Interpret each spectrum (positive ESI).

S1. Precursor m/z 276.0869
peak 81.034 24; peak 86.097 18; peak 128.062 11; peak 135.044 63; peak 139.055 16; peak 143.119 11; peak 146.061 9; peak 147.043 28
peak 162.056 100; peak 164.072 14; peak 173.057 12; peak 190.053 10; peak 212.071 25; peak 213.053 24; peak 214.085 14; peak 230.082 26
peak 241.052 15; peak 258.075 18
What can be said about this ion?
Ion C14H14NO5+, likely [M+H]+ of C14H13NO5; structure open. Retention 104 s.
Peak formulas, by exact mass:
- 81.034 C5H5O+
- 128.062 C10H8+•
- 135.044 C8H7O2+
- 139.055 C11H7+
- 146.061 C9H8NO+
- 162.056 C9H8NO2+
- 164.072 C9H10NO2+
- 212.071 C13H10NO2+ loss of CH2O2 + H2O
- 230.082 C13H12NO3+ loss of CH2O2
- 258.075 C14H12NO4+ loss of H2O

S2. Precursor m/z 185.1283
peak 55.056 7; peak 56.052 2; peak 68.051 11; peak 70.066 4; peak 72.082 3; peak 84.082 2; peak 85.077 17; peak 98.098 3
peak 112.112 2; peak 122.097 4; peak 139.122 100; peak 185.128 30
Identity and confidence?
Ion C9H17N2O2+, likely [M+H]+ of C9H16N2O2; structure open. Retention 110 s.
Peak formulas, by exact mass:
- 68.051 C4H6N+
- 85.077 C4H9N2+
- 139.122 C8H15N2+ loss of CH2O2
- 185.128 C9H17N2O2+ precursor
Chance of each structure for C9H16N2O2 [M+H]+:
- 2-(3-cyanopropylamino)-3-methylbutanoic acid, CC(C)C(NCCCC#N)C(=O)O: 46%
- other: 54%

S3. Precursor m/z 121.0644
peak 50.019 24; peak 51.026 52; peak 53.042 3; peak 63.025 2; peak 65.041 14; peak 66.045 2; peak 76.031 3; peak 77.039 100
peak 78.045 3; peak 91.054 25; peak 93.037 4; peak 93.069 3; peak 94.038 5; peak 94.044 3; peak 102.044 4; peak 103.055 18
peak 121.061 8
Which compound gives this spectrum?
Composition C8H9O+; not identified further. Retention 97 s.
Peak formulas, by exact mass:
- 77.039 C6H5+ loss of C2H4O
- 91.054 C7H7+ loss of CH2O
- 103.055 C8H7+ loss of H2O

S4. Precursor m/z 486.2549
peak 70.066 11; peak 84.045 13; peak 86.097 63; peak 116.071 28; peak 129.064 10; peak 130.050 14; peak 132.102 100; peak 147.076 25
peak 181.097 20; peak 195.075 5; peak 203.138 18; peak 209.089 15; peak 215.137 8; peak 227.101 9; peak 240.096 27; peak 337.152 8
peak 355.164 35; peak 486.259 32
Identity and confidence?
Ion C21H36N5O8+, likely [M+H]+ of C21H35N5O8; structure open. Retention 101 s.
Peak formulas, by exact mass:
- 70.066 C4H8N+
- 84.045 C4H6NO+
- 86.097 C5H12N+
- 116.071 C5H10NO2+
- 130.050 C5H8NO3+
- 132.102 C6H14NO2+
- 147.076 C5H11N2O3+
- 181.097 C9H13N2O2+
- 209.089 C5H13N4O5+
- 337.152 C15H21N4O5+
- 486.259 C21H36N5O8+ precursor

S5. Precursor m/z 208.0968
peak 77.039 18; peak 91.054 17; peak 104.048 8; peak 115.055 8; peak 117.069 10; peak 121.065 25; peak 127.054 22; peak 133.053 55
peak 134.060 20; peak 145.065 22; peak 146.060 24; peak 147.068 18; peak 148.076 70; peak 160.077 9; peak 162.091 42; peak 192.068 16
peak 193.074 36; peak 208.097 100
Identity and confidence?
Ion C11H14NO3+, likely [M+H]+ of C11H13NO3; structure open. Retention 115 s.
Peak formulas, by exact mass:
- 77.039 C6H5+
- 91.054 C7H7+
- 115.055 C9H7+ loss of C2H7NO3
- 121.065 C8H9O+ loss of C3H5NO2
- 127.054 C10H7+ loss of CH7NO3
- 133.053 C8H7NO+•
- 134.060 C8H8NO+ loss of C3H6O2
- 145.065 C10H9O+ loss of CH5NO2
- 146.060 C9H8NO+ loss of C2H6O2
- 147.068 C9H9NO+•
- 148.076 C9H10NO+ loss of C2H4O2
- 162.091 C10H12NO+ loss of CH2O2
- 193.074 C10H11NO3+•
- 208.097 C11H14NO3+ precursor

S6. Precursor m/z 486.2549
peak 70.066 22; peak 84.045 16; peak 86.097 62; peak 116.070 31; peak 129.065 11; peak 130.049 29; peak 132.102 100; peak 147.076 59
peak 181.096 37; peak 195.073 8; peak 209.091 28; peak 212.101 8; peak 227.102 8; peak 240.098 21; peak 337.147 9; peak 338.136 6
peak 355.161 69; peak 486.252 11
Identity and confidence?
Ion C21H36N5O8+, likely [M+H]+ of C21H35N5O8; structure open. Retention 100 s.
Peak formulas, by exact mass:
- 70.066 C4H8N+
- 84.045 C4H6NO+
- 86.097 C5H12N+
- 116.070 C5H10NO2+
- 132.102 C6H14NO2+
- 147.076 C5H11N2O3+
- 195.073 C4H11N4O5+
- 227.102 C10H15N2O4+
- 240.098 C10H14N3O4+
- 338.136 C15H20N3O6+
- 355.161 C15H23N4O6+
- 486.252 C21H36N5O8+ precursor

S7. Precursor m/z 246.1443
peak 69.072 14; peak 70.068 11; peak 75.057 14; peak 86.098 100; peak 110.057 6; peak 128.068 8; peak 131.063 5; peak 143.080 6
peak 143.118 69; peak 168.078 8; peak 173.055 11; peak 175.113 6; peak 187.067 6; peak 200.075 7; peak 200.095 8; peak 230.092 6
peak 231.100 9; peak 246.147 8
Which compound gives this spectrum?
Ion C10H20N3O4+, likely [M+H]+ of C10H19N3O4; structure open. Retention 113 s.
Peak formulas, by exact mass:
- 86.098 C5H12N+
- 143.118 C7H15N2O+
- 168.078 C7H10N3O2+ loss of C3H10O2
- 173.055 C6H9N2O4+ loss of C4H11N
- 246.147 C10H20N3O4+ precursor
Chance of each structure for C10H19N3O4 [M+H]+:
- Gly-Leu-Gly, CC(C)CC(NC(=O)CN)C(=O)NCC(=O)O: 14%
- Gly-Gly-Ile, CCC(C)C(NC(=O)CNC(=O)CN)C(=O)O: 5%
- other: 81%

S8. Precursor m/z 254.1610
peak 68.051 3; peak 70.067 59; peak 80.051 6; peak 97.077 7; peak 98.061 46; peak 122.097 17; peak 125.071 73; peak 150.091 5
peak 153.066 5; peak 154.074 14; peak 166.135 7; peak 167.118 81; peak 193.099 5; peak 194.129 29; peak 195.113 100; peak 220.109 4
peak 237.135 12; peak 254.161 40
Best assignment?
Composition C11H20N5O2+; not identified further. Likely class: Carboxylic acids and derivatives. Retention 96 s.
Peak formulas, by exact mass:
- 80.051 C5H6N+
- 97.077 C5H9N2+
- 98.061 C5H8NO+
- 122.097 C8H12N+
- 125.071 C6H9N2O+
- 150.091 C9H12NO+
- 153.066 C7H9N2O2+
- 154.074 C7H10N2O2+•
- 166.135 C9H16N3+ loss of C2H4N2O2
- 167.118 C9H15N2O+ loss of C2H5N3O
- 193.099 C10H13N2O2+ loss of CH7N3
- 194.129 C10H16N3O+ loss of CH4N2O
- 195.113 C10H15N2O2+ loss of CH5N3
- 237.135 C11H17N4O2+ loss of NH3
- 254.161 C11H20N5O2+ precursor

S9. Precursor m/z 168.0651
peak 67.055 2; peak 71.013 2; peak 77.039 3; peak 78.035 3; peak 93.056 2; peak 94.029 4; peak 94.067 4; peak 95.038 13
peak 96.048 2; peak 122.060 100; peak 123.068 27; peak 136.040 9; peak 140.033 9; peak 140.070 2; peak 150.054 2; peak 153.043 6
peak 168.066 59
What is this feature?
Ion C8H10NO3+, likely [M+H]+ of C8H9NO3; structure open. Retention 95 s.
Peak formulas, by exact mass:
- 94.029 C5H4NO+ loss of C3H6O2
- 122.060 C7H8NO+ loss of CH2O2
- 123.068 C7H9NO+•
- 136.040 C7H6NO2+ loss of CH4O
- 168.066 C8H10NO3+ precursor

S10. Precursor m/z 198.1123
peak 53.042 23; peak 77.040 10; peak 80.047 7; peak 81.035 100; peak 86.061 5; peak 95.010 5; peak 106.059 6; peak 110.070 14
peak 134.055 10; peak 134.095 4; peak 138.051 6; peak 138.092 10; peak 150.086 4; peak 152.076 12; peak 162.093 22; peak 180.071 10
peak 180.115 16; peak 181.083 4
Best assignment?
Composition C10H16NO3+; not identified further. Retention 113 s.
Peak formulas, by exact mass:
- 77.040 C6H5+
- 81.035 C5H5O+
- 86.061 C4H8NO+
- 138.092 C8H12NO+ loss of C2H4O2

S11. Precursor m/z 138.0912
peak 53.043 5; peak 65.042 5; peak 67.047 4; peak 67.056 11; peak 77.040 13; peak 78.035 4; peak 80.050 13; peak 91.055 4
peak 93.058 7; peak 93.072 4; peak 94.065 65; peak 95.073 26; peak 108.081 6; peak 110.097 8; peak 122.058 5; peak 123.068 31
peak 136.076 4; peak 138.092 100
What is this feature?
Composition C8H12NO+; not identified further. Retention 106 s.
Peak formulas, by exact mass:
- 78.035 C5H4N+ loss of C3H8O
- 80.050 C5H6N+ loss of C3H6O
- 91.055 C7H7+ loss of CH5NO
- 93.058 C6H7N+•
- 94.065 C6H8N+ loss of C2H4O
- 108.081 C7H10N+ loss of CH2O
- 110.097 C7H12N+ loss of CO
- 123.068 C7H9NO+•
- 138.092 C8H12NO+ precursor

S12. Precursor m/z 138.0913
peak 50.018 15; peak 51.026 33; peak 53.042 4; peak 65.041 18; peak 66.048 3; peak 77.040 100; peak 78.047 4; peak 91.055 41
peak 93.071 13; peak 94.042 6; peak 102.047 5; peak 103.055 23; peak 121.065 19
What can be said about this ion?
Composition C8H12NO+; not identified further. Retention 95 s.
Peak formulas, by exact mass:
- 77.040 C6H5+ loss of C2H7NO
- 91.055 C7H7+ loss of CH5NO
- 93.071 C7H9+ loss of CH3NO
- 103.055 C8H7+ loss of H2O + NH3
- 121.065 C8H9O+ loss of NH3

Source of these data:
Source given for the study: vinegar
Instrument: Agilent 5977B,  TripleTOF5600
Material: commercial vinegar
Dataset: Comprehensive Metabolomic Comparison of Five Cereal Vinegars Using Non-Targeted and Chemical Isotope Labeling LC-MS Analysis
